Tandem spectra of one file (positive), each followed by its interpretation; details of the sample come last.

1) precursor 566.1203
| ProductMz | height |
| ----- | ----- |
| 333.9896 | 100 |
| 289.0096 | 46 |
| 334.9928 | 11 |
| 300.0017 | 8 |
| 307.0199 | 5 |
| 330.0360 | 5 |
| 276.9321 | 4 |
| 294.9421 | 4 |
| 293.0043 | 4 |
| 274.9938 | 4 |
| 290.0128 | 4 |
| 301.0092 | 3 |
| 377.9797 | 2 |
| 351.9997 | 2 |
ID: Unassigned. Observed at 5.2 min.

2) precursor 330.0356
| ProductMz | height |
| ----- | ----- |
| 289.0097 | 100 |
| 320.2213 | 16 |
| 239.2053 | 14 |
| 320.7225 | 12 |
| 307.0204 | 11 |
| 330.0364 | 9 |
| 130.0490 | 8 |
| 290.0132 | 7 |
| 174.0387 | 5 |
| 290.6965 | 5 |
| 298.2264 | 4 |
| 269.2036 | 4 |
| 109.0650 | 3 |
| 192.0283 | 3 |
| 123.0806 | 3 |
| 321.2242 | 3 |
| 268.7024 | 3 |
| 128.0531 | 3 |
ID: No confident match or formula. Observed at 5.1 min.

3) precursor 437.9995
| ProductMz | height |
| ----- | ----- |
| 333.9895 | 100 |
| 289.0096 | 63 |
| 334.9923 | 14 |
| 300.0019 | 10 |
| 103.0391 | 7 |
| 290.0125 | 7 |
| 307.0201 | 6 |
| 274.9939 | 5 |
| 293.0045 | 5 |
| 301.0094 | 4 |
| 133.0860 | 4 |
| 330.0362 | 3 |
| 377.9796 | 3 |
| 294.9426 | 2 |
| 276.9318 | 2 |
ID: Unknown. Observed at 3.6 min.

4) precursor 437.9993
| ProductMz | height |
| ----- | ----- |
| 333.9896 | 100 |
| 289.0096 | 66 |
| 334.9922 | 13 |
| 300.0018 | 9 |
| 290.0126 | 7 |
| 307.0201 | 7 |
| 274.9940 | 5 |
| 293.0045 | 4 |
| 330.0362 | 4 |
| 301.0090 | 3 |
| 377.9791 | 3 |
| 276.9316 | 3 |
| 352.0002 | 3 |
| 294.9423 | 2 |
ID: Not annotated. Observed at 4.0 min.

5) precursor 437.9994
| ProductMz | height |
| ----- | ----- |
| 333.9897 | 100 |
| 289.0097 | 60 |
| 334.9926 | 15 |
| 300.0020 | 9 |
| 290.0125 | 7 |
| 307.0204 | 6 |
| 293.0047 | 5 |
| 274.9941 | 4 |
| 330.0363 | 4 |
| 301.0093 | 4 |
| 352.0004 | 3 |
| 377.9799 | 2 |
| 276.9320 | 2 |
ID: No confident match or formula. Observed at 4.1 min.

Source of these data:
Sample origin: Pseudomonas sp. GV058
Mass spectrometer: Q Exactive
Material: culture supernatant
Medium: R2A
Extract: methanol-water (1:1)
Strain: Pseudomonas sp. GV058
Method: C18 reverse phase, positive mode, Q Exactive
Data set: Populus trees 153 microbial isolates
Accession: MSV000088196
